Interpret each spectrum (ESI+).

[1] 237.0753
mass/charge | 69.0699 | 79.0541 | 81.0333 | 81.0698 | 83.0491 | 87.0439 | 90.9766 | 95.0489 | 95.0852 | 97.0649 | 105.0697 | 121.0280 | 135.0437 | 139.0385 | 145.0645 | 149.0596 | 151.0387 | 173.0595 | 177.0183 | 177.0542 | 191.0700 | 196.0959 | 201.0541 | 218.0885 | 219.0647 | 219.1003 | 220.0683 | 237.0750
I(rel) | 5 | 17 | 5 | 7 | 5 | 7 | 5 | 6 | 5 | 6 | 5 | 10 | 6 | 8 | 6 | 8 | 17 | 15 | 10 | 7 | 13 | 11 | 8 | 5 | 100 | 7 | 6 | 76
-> Ion formula C12H13O5+; adduct and structure open. Observed at 2.0 min.
Peaks:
69.0699 = C5H9+
79.0541 = C6H7+
81.0333 = C5H5O+
81.0698 = C6H9+
83.0491 = C5H7O+
87.0439 = C4H7O2+
95.0489 = C6H7O+
97.0649 = C6H9O+
105.0697 = C8H9+
121.0280 = C7H5O2+
135.0437 = C8H7O2+
139.0385 = C7H7O3+ (C5H6O2 lost)
145.0645 = C10H9O+ (C2H4O4 lost)
149.0596 = C9H9O2+ (C3H4O3 lost)
151.0387 = C8H7O3+ (C4H6O2 lost)
173.0595 = C11H9O2+ (CH2O2 + H2O lost)
177.0183 = C9H5O4+ (C3H8O lost)
177.0542 = C10H9O3+ (C2H4O2 lost)
191.0700 = C11H11O3+ (CH2O2 lost)
201.0541 = C12H9O3+ (2 H2O lost)
219.0647 = C12H11O4+ (H2O lost)
237.0750 = precursor

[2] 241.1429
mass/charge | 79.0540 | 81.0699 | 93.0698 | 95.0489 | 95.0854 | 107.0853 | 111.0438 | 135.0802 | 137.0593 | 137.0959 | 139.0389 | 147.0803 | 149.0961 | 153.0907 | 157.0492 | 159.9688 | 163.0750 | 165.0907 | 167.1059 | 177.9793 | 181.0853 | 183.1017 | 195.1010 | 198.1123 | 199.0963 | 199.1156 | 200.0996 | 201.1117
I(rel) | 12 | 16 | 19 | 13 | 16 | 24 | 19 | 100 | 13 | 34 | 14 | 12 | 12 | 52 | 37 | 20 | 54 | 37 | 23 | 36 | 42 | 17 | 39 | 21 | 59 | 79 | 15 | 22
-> Likely formula C13H20O4 ([M+H]+, ion C13H21O4+). Observed at 2.1 min.
Peaks:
79.0540 = C6H7+
81.0699 = C6H9+
93.0698 = C7H9+
95.0489 = C6H7O+
95.0854 = C7H11+
107.0853 = C8H11+
111.0438 = C6H7O2+
135.0802 = C9H11O+
137.0593 = C8H9O2+
137.0959 = C9H13O+
139.0389 = C7H7O3+
147.0803 = C10H11O+ (C3H10O3 lost)
149.0961 = C10H13O+ (C3H8O3 lost)
153.0907 = C9H13O2+ (C4H8O2 lost)
157.0492 = C7H9O4+ (C6H12 lost)
163.0750 = C10H11O2+ (C3H10O2 lost)
165.0907 = C10H13O2+ (C3H8O2 lost)
167.1059 = C10H15O2+ (C3H6O2 lost)
181.0853 = C10H13O3+ (C3H8O lost)
183.1017 = C10H15O3+ (C3H6O lost)
195.1010 = C11H15O3+ (C2H6O lost)
199.0963 = C10H15O4+ (C3H6 lost)
201.1117 = C10H17O4+ (C3H4 lost)

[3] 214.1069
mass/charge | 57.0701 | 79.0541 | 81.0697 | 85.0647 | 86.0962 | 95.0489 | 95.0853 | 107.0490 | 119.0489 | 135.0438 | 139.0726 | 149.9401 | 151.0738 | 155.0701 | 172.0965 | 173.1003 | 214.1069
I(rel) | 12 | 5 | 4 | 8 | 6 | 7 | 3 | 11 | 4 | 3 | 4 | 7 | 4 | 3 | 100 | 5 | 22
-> Ion formula C10H16NO4+; adduct and structure open. Observed at 2.1 min.
Peaks:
57.0701 = C4H9+
79.0541 = C6H7+
81.0697 = C6H9+
85.0647 = C5H9O+
86.0962 = C5H12N+
95.0489 = C6H7O+
107.0490 = C7H7O+
119.0489 = C8H7O+ (C2H9NO3 lost)
172.0965 = C8H14NO3+ (C2H2O lost)
214.1069 = precursor

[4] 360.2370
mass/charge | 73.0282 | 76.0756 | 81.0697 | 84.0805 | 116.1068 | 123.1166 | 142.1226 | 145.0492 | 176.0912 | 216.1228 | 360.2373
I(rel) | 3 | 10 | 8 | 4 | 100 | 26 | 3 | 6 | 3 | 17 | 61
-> Ion formula C18H34NO6+; adduct and structure open. Observed at 2.1 min.
Peaks:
76.0756 = C3H10NO+
81.0697 = C6H9+
84.0805 = C5H10N+
116.1068 = C6H14NO+
123.1166 = C9H15+
145.0492 = C6H9O4+
216.1228 = C10H18NO4+
360.2373 = precursor

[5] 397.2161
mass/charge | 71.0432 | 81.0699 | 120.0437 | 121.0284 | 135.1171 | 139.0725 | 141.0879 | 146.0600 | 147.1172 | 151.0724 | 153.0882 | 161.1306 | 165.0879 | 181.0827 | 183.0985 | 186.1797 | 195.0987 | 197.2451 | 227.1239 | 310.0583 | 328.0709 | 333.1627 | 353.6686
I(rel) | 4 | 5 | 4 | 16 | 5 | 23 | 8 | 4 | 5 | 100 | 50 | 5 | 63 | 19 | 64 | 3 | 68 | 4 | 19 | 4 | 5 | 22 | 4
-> Unknown. Observed at 2.1 min.

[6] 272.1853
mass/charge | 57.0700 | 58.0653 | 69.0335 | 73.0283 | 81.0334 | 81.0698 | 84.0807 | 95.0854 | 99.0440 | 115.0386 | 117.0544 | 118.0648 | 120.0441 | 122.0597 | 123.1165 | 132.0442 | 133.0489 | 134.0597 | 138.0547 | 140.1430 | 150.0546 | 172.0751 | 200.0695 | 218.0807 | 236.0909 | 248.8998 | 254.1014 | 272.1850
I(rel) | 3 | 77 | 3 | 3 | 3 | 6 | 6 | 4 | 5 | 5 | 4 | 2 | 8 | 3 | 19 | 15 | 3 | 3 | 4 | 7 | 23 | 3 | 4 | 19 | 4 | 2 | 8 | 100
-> Likely formula C14H25NO4 ([M+H]+, ion C14H26NO4+). Observed at 2.2 min.
Possible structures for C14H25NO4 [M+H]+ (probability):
CC1(C)CC(OC(=O)CCCC(=O)O)CC(C)(C)N1 (0.19)
COC(=O)CCC(=O)OC1CC(C)(C)NC(C)(C)C1 (0.19)
CC(CC(=O)OC1CC(C)(C)NC(C)(C)C1)C(=O)O (0.04)
none of these (0.58)
Peaks:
58.0653 = C3H8N+
81.0698 = C6H9+
84.0807 = C5H10N+
95.0854 = C7H11+
99.0440 = C5H7O2+
115.0386 = C5H7O3+
117.0544 = C5H9O3+
120.0441 = C7H6NO+
122.0597 = C7H8NO+
123.1165 = C9H15+
132.0442 = C8H6NO+
138.0547 = C7H8NO2+
140.1430 = C9H18N+
272.1850 = precursor

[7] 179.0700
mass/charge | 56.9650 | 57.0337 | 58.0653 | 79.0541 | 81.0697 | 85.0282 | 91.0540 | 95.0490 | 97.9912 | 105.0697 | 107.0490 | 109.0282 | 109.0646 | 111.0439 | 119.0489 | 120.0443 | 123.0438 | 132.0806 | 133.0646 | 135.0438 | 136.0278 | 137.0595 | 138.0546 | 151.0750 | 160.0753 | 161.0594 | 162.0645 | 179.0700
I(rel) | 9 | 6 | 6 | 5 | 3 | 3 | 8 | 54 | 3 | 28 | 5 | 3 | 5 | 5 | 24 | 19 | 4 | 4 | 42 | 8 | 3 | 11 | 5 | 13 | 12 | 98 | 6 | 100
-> Likely formula C10H10O3 ([M+H]+, ion C10H11O3+). Observed at 2.2 min.
Peaks:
57.0337 = C3H5O+
79.0541 = C6H7+
91.0540 = C7H7+ (C3H4O3 lost)
95.0490 = C6H7O+ (C4H4O2 lost)
105.0697 = C8H9+ (C2H2O3 lost)
107.0490 = C7H7O+ (C3H4O2 lost)
109.0646 = C7H9O+ (C3H2O2 lost)
111.0439 = C6H7O2+ (C4H4O lost)
119.0489 = C8H7O+ (C2H4O2 lost)
133.0646 = C9H9O+ (CH2O2 lost)
135.0438 = C8H7O2+ (C2H4O lost)
137.0595 = C8H9O2+ (C2H2O lost)
151.0750 = C9H11O2+ (CO lost)
161.0594 = C10H9O2+ (H2O lost)
179.0700 = precursor

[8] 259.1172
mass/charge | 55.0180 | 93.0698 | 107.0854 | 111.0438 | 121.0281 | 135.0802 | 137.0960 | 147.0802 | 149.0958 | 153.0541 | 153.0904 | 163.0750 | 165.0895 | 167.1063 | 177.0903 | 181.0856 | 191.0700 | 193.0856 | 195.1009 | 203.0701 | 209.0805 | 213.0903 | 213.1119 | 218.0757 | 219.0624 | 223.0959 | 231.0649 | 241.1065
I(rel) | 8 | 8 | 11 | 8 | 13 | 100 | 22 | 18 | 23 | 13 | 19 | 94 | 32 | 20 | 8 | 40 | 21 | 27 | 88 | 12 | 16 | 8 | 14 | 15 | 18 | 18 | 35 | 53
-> Likely formula C12H18O6 ([M+H]+, ion C12H19O6+). Observed at 2.2 min.
Peaks:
55.0180 = C3H3O+
93.0698 = C7H9+
107.0854 = C8H11+
111.0438 = C6H7O2+
121.0281 = C7H5O2+
135.0802 = C9H11O+
137.0960 = C9H13O+
147.0802 = C10H11O+
149.0958 = C10H13O+
153.0541 = C8H9O3+
153.0904 = C9H13O2+
163.0750 = C10H11O2+ (C2H8O4 lost)
167.1063 = C10H15O2+ (C2H4O4 lost)
177.0903 = C11H13O2+ (CH6O4 lost)
181.0856 = C10H13O3+ (C2H6O3 lost)
191.0700 = C11H11O3+ (CH8O3 lost)
193.0856 = C11H13O3+ (CH6O3 lost)
195.1009 = C11H15O3+ (CH2O2 + H2O lost)
209.0805 = C11H13O4+ (CH6O2 lost)
213.1119 = C11H17O4+ (CH2O2 lost)
223.0959 = C12H15O4+ (2 H2O lost)
241.1065 = C12H17O5+ (H2O lost)

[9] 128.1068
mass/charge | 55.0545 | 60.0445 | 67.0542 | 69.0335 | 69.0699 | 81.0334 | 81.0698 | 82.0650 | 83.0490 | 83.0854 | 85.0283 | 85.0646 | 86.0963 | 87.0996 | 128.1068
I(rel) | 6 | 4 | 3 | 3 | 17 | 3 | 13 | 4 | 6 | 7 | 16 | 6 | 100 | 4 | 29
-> Ion formula C7H14NO+; adduct and structure open. Observed at 2.2 min.
Possible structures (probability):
3-Amino-5-methylhexanoic acid, CC(C)CC(N)CC(=O)O as [M+H-H2O]+ (0.24)
4-butylazetidin-2-one, CCCCC1CC(=O)N1 as [M+H]+ (0.05)
3-Amino-4-methylhexanoic acid, CCC(C)C(N)CC(=O)O as [M+H-H2O]+ (0.04)
4-(2-methylpropyl)azetidin-2-one, CC(C)CC1CC(=O)N1 as [M+H]+ (0.03)
none of these (0.64)
Peaks:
55.0545 = C4H7+ (C3H7NO lost)
60.0445 = C2H6NO+ (C5H8 lost)
69.0699 = C5H9+ (C2H5NO lost)
81.0698 = C6H9+ (CH5NO lost)
83.0490 = C5H7O+ (C2H7N lost)
83.0854 = C6H11+ (CH3NO lost)
85.0646 = C5H9O+ (C2H5N lost)
86.0963 = C5H12N+ (C2H2O lost)
128.1068 = precursor

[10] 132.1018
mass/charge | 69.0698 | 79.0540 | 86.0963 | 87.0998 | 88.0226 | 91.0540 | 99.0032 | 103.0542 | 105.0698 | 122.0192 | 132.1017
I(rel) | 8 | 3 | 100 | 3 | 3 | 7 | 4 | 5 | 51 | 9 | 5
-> Likely formula C6H13NO2 ([M+H]+, ion C6H14NO2+). Class: Carboxylic acids and derivatives. Observed at 2.3 min.
Possible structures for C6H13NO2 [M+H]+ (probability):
Leucine, CC(C)CC(N)C(=O)O (0.15)
Isoleucine, CCC(C)C(N)C(=O)O (0.04)
Norleucine, CCCCC(N)C(=O)O (0.04)
none of these (0.77)
Peaks:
69.0698 = C5H9+ (CH5NO2 lost)
86.0963 = C5H12N+ (CH2O2 lost)
132.1017 = precursor

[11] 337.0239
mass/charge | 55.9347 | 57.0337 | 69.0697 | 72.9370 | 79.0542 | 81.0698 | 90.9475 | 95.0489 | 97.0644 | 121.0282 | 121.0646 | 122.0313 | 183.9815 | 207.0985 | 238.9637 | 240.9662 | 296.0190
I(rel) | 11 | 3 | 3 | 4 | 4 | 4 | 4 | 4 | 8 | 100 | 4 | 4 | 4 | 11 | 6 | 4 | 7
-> Unassigned. Observed at 2.3 min.

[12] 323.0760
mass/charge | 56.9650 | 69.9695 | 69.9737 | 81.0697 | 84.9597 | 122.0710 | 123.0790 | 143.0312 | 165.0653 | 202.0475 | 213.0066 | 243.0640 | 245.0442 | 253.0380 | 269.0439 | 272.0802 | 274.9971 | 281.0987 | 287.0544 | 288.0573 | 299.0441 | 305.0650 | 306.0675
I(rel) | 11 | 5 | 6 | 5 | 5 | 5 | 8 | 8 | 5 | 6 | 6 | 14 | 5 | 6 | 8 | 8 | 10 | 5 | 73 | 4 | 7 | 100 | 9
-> Likely formula C15H14O8 ([M+H]+, ion C15H15O8+). Observed at 2.3 min.
Possible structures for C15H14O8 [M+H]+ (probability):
COc1cc(O)c(C(=O)O)c(C2=CC(=O)OC2(C)CC(=O)O)c1 (0.19)
Altenuic acid IV, COc1cc(O)c(C(=O)O)c(C(=CC(=O)O)C(C)=CC(=O)O)c1 (0.06)
none of these (0.75)
Peaks:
81.0697 = C6H9+
243.0640 = C14H11O4+ (CH4O4 lost)
245.0442 = C13H9O5+ (C2H6O3 lost)
269.0439 = C15H9O5+ (3 H2O lost)
287.0544 = C15H11O6+ (2 H2O lost)
305.0650 = C15H13O7+ (H2O lost)

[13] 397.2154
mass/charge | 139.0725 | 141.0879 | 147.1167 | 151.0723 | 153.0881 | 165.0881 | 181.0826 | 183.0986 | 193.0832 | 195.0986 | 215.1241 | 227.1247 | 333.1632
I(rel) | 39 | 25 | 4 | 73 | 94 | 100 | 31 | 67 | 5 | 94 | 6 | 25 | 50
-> No annotation. Observed at 2.3 min.

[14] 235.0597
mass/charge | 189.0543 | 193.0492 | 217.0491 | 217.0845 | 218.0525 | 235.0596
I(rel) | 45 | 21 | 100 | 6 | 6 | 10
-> Likely formula C12H10O5 ([M+H]+, ion C12H11O5+). Observed at 2.3 min.
Possible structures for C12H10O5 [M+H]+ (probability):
Cc1cc(=O)c2c(CC(=O)O)cc(O)cc2o1 (0.12)
Anhydrobrazilic Acid, COc1ccc2c(=O)c(CC(=O)O)coc2c1 (0.08)
6-acetyl-5,7-dihydroxy-2-methylchromen-4-one, CC(=O)c1c(O)cc2oc(C)cc(=O)c2c1O (0.04)
none of these (0.76)
Peaks:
189.0543 = C11H9O3+ (CH2O2 lost)
193.0492 = C10H9O4+ (C2H2O lost)
217.0491 = C12H9O4+ (H2O lost)
235.0596 = precursor

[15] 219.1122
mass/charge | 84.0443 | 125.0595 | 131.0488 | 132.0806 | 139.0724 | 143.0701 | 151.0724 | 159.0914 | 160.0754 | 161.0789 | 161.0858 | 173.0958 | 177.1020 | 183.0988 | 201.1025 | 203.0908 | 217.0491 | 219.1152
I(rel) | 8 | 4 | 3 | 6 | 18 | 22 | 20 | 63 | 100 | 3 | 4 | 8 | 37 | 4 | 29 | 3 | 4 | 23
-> Likely formula C12H14N2O2 ([M+H]+, ion C12H15N2O2+). Class: Indoles and derivatives. Observed at 2.3 min.
Peaks:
84.0443 = C4H6NO+
125.0595 = C7H9O2+ (C5H6N2 lost)
132.0806 = C9H10N+ (C3H5NO2 lost)
159.0914 = C10H11N2+ (C2H4O2 lost)
160.0754 = C10H10NO+ (C2H5NO lost)
177.1020 = C10H13N2O+ (C2H2O lost)
201.1025 = C12H13N2O+ (H2O lost)

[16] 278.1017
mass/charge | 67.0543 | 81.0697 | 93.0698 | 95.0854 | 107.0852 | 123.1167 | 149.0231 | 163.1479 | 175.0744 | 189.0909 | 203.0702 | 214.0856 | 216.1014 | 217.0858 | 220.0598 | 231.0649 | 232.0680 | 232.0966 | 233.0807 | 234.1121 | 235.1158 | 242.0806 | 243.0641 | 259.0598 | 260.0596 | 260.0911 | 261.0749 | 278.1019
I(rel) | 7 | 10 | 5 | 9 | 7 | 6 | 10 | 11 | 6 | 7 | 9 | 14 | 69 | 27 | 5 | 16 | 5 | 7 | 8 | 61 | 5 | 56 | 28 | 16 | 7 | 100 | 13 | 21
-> Ion formula C14H16NO5+; adduct and structure open. Observed at 2.4 min.
Peaks:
67.0543 = C5H7+
81.0697 = C6H9+
93.0698 = C7H9+
95.0854 = C7H11+
107.0852 = C8H11+
149.0231 = C8H5O3+
175.0744 = C11H11O2+
189.0909 = C12H13O2+ (C2H3NO3 lost)
203.0702 = C12H11O3+ (C2H5NO2 lost)
214.0856 = C13H12NO2+ (CH2O2 + H2O lost)
216.1014 = C13H14NO2+ (CH2O3 lost)
217.0858 = C13H13O3+ (CH3NO2 lost)
220.0598 = C11H10NO4+ (C3H6O lost)
231.0649 = C13H11O4+ (CH5NO lost)
232.0966 = C13H14NO3+ (CH2O2 lost)
233.0807 = C13H13O4+ (CH3NO lost)
234.1121 = C13H16NO3+ (CO2 lost)
242.0806 = C14H12NO3+ (2 H2O lost)
243.0641 = C14H11O4+ (H2O + NH3 lost)
260.0911 = C14H14NO4+ (H2O lost)
261.0749 = C14H13O5+ (NH3 lost)
278.1019 = precursor

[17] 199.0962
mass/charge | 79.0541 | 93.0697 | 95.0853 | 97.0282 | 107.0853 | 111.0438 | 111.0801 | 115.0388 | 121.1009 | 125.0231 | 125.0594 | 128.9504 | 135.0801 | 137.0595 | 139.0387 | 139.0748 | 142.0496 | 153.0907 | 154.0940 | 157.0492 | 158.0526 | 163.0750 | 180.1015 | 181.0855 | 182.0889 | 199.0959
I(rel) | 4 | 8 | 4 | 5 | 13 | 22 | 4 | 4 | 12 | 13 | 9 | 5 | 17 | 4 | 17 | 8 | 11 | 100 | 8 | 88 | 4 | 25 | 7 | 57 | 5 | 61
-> Level 3: related to the [M+H]+ ion of Frequentin, CCCC=CC=CC1CC(O)C(O)C(=O)C1C=O, with -C4H6 (-54.0470 Da). So [M+H]+ of C10H14O4. The formula is firmer than the structure. Observed at 2.4 min.
Peaks:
79.0541 = C6H7+
93.0697 = C7H9+
97.0282 = C5H5O2+
107.0853 = C8H11+ (C2H4O4 lost)
111.0438 = C6H7O2+ (C4H8O2 lost)
125.0594 = C7H9O2+ (C3H6O2 lost)
135.0801 = C9H11O+ (CH2O2 + H2O lost)
139.0387 = C7H7O3+ (C3H8O lost)
139.0748 = C8H11O2+ (C2H4O2 lost)
153.0907 = C9H13O2+ (CH2O2 lost)
157.0492 = C7H9O4+ (C3H6 lost)
163.0750 = C10H11O2+ (2 H2O lost)
181.0855 = C10H13O3+ (H2O lost)
199.0959 = precursor

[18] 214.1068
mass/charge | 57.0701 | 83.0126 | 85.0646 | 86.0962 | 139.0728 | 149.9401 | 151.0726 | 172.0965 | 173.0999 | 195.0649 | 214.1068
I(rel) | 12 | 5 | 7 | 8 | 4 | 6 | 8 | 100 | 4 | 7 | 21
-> Ion formula C10H16NO4+; adduct and structure open. Observed at 2.4 min.
Peaks:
57.0701 = C4H9+
83.0126 = C4H3O2+
85.0646 = C5H9O+
86.0962 = C5H12N+
172.0965 = C8H14NO3+ (C2H2O lost)
214.1068 = precursor

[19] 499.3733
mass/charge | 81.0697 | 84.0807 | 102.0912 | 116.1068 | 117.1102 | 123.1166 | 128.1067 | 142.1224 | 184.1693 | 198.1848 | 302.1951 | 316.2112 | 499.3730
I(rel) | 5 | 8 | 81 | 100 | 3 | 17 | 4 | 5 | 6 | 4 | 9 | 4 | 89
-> Likely formula C27H50N2O6 ([M+H]+, ion C27H51N2O6+). Observed at 2.4 min.
Peaks:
81.0697 = C6H9+
84.0807 = C5H10N+
102.0912 = C5H12NO+
116.1068 = C6H14NO+
123.1166 = C9H15+
142.1224 = C8H16NO+
184.1693 = C11H22NO+
198.1848 = C12H24NO+
302.1951 = C15H28NO5+
316.2112 = C16H30NO5+
499.3730 = precursor

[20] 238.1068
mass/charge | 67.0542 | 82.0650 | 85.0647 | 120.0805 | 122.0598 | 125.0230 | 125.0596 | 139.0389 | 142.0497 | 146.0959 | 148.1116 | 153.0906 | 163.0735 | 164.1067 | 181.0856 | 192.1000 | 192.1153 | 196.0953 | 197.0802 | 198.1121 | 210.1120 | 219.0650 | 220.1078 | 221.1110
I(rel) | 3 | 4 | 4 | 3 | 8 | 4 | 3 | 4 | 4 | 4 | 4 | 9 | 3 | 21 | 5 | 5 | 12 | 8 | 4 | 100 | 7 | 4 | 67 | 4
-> Ion formula C12H16NO4+; adduct and structure open. Observed at 2.5 min.
Peaks:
122.0598 = C7H8NO+
139.0389 = C7H7O3+ (C5H9NO lost)
146.0959 = C10H12N+ (C2H4O4 lost)
153.0906 = C9H13O2+ (C3H3NO2 lost)
164.1067 = C10H14NO+ (C2H2O3 lost)
181.0856 = C10H13O3+ (C2H3NO lost)
197.0802 = C10H13O4+ (C2H3N lost)
210.1120 = C11H16NO3+ (CO lost)

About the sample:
Source: Alternaria
Mass spectrometer: Q Exactive
Sample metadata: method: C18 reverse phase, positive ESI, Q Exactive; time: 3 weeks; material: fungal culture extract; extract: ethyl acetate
Project: Chemical and Genetic Fungal Diversity
Keywords: LCMS, ALTERNARIA
Accession: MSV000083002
